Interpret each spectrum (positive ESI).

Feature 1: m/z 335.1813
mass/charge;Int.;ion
58.066;12;C3H8N+
59.050;7;C3H7O+
83.050;8;C5H7O+
84.045;9;C4H6NO+
85.029;10;C4H5O2+
88.076;8;C4H10NO+
98.061;8;C5H8NO+
110.061;7;C6H8NO+
111.044;9;C6H7O2+
126.055;12;C6H8NO2+
134.060;7;C8H8NO+
135.044;9;C8H7O2+
138.055;10;C7H8NO2+
160.097;9;C7H14NO3+
174.112;9;C8H16NO3+
194.082;7;
303.155;10;
335.181;100;C14H27N2O7+ precursor
Result: Ion formula C14H27N2O7+; adduct and structure open. This ion alone may not settle the call. Confidence 0.93. Retention time: 1.8 min.

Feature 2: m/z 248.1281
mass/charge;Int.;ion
56.050;2;C3H6N+
72.082;7;C4H10N+
84.045;6;C4H6NO+
86.097;3;C5H12N+
98.061;4;C5H8NO+
101.060;4;C5H9O2+
104.053;3;
116.071;7;C5H10NO2+
144.066;5;C6H10NO3+
174.113;5;
176.092;7;
203.118;3;
229.097;3;
229.119;2;
230.119;4;C14H16NO2+
231.113;6;
232.133;3;
248.129;100;C14H18NO3+ precursor
Result: Ion formula C14H18NO3+; adduct and structure open. Confidence 0.99. Retention time: 2.4 min.

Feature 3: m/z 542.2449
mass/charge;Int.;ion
70.066;18;C4H8N+
74.061;30;C3H8NO+
83.050;22;C5H7O+
84.045;17;C4H6NO+
84.081;17;C5H10N+
85.029;18;C4H5O2+
98.061;70;C5H8NO+
100.076;15;C5H10NO+
110.060;23;C6H8NO+
111.044;16;C6H7O2+
116.071;32;C5H10NO2+
118.087;16;C5H12NO2+
126.055;20;C6H8NO2+
138.055;19;C7H8NO2+
142.086;47;C7H12NO2+
160.097;67;C7H14NO3+
174.113;100;C8H16NO3+
542.248;26;C22H40NO14+ precursor
Result: Ion formula C22H40NO14+; adduct and structure open. Likely class: Organooxygen compounds. Confidence 0.97. Retention time: 2.7 min.

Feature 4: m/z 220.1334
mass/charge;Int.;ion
60.045;4;C2H6NO+
74.061;5;C3H8NO+
83.050;4;C5H7O+
84.045;6;C4H6NO+
86.061;4;C4H8NO+
88.076;4;C4H10NO+
99.045;5;C5H7O2+
111.044;7;C6H7O2+
112.076;13;C6H10NO+
116.071;4;C5H10NO2+
118.087;5;C5H12NO2+
126.055;5;C6H8NO2+
128.071;14;C6H10NO2+
156.102;6;C8H14NO2+
170.081;12;
188.092;6;
188.128;4;
220.133;100;C13H18NO2+ precursor
Result: Likely formula C13H17NO2 ([M+H]+, ion C13H18NO2+). Confidence 0.93. Retention time: 2.3 min.

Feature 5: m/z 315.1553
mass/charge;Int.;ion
70.066;14;C4H8N+
72.082;6;C4H10N+
83.050;10;C5H7O+
84.045;7;C4H6NO+
84.081;5;C5H10N+
86.097;7;C5H12N+
98.060;6;C5H8NO+
111.044;5;C6H7O2+
126.055;5;C6H8NO2+
128.071;7;C6H10NO2+
138.055;5;C7H8NO2+
140.070;5;C7H10NO2+
152.071;5;C8H10NO2+
227.102;8;
271.092;6;
297.146;5;C14H21N2O5+
300.132;6;C13H20N2O6+•
315.157;100;C14H23N2O6+ precursor
Result: Ion formula C14H23N2O6+; adduct and structure open. Confidence 0.99. Retention time: 2.3 min.

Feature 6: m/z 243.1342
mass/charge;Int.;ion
58.066;10;C3H8N+
69.034;10;C4H5O+
70.066;17;C4H8N+
72.082;11;C4H10N+
74.061;10;C3H8NO+
82.066;10;C5H8N+
84.045;14;C4H6NO+
84.081;19;C5H10N+
86.097;21;C5H12N+
98.061;89;C5H8NO+
110.061;11;C6H8NO+
124.076;13;C7H10NO+
140.071;11;C7H10NO2+
146.096;12;C10H12N+
152.071;11;C8H10NO2+
197.128;44;C10H17N2O2+
225.123;15;C11H17N2O3+
243.134;100;C11H19N2O4+ precursor
Result: Ion formula C11H19N2O4+; adduct and structure open. Likely class: Carboxylic acids and derivatives. Confidence 0.98. Retention time: 2.1 min.

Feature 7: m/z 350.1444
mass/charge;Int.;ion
60.045;14;C2H6NO+
83.050;23;C5H7O+
84.045;29;C4H6NO+
85.029;21;C4H5O2+
98.061;20;C5H8NO+
99.045;12;C5H7O2+
110.060;20;C6H8NO+
111.044;18;C6H7O2+
126.055;75;C6H8NO2+
128.071;20;C6H10NO2+
138.055;100;C7H8NO2+
144.066;35;C6H10NO3+
152.071;14;C8H10NO2+
168.066;37;C8H10NO3+
170.081;17;C8H12NO3+
186.076;29;C8H12NO4+
204.087;35;C8H14NO5+
331.150;13;
Result: Ion formula C14H24NO9+; adduct and structure open. Confidence 1.00. Retention time: 1.7 min.

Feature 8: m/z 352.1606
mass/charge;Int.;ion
74.061;42;C3H8NO+
83.050;17;C5H7O+
84.045;12;C4H6NO+
85.029;19;C4H5O2+
86.061;11;C4H8NO+
88.076;31;C4H10NO+
98.061;39;C5H8NO+
100.076;12;C5H10NO+
111.044;13;C6H7O2+
112.076;18;C6H10NO+
116.071;21;C5H10NO2+
118.086;31;C5H12NO2+
132.102;19;C6H14NO2+
142.086;28;C7H12NO2+
156.102;11;C8H14NO2+
160.097;29;C7H14NO3+
174.112;100;C8H16NO3+
320.171;13;
Result: Ion formula probably C14H26NO9+. Confidence 0.85. Retention time: 1.7 min.

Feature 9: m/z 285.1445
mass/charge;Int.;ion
70.066;18;C4H8N+
83.050;7;C5H7O+
84.045;7;C4H6NO+
86.097;6;C5H12N+
98.061;8;C5H8NO+
110.061;8;C6H8NO+
111.045;9;C6H7O2+
128.071;8;C6H10NO2+
135.044;6;C8H7O2+
140.070;6;C7H10NO2+
140.082;9;
153.066;7;C7H9N2O2+
166.087;6;C9H12NO2+
197.093;5;C9H13N2O3+
225.124;6;C11H17N2O3+
245.113;10;
267.136;8;C13H19N2O4+
285.147;100;C13H21N2O5+ precursor
Result: Ion formula C13H21N2O5+; adduct and structure open. This ion alone may not settle the call. Confidence 0.91. Retention time: 2.1 min.

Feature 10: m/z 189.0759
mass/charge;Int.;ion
71.050;9;C4H7O+
72.082;10;
83.050;15;C5H7O+
84.045;28;
85.029;9;C4H5O2+
86.097;8;
87.045;11;C4H7O2+
88.076;10;
97.029;10;C5H5O2+
99.045;15;C5H7O2+
111.044;100;C6H7O2+
125.060;23;C7H9O2+
127.076;10;C7H11O2+
128.071;10;
132.102;27;
141.055;16;C7H9O3+
153.055;19;C8H9O3+
189.076;25;C8H13O5+ precursor
Result: Ion formula C8H13O5+; adduct and structure open. Confidence 1.00. Retention time: 1.5 min.

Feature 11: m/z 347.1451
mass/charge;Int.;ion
184.084;2;C8H12N2O3+•
185.092;1;C8H13N2O3+
211.107;3;
228.110;2;C10H16N2O4+•
229.118;4;C10H17N2O4+
244.105;4;
255.097;6;C11H15N2O5+
257.113;2;
258.120;1;
269.113;5;C12H17N2O5+
270.120;3;
279.097;2;
288.132;10;C12H20N2O6+•
289.136;1;
314.111;6;C13H18N2O7+•
317.135;3;C13H21N2O7+
332.120;3;
347.145;100;C14H23N2O8+ precursor
Result: Likely formula C14H22N2O8 ([M+H]+, ion C14H23N2O8+). Confidence 0.98. Retention time: 1.5 min.
Structure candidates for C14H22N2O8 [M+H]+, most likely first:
  Porphyra-334, COC1=C(NC(C(=O)O)C(C)O)CC(O)(CO)CC1=NCC(=O)O (12%)
  none of these (88%)

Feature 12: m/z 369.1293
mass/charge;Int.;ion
70.066;21;C4H8N+
84.082;12;C5H10N+
98.061;11;C5H8NO+
110.061;11;C6H8NO+
111.045;11;C6H7O2+
116.071;14;C5H10NO2+
124.076;10;C7H10NO+
126.056;11;C6H8NO2+
130.087;10;C6H12NO2+
291.097;16;
305.114;12;C15H17N2O5+
319.094;13;C15H15N2O6+
323.125;16;C15H19N2O6+
333.109;17;C16H17N2O6+
351.119;100;C16H19N2O7+
351.158;15;
352.107;20;
369.130;94;C16H21N2O8+ precursor
Result: Ion formula probably C16H21N2O8+. Confidence 0.72. Retention time: 2.7 min.

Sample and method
Source given for the study: environmental samples
Method: laboratory 12
Extract: PPL solid-phase extraction
Material: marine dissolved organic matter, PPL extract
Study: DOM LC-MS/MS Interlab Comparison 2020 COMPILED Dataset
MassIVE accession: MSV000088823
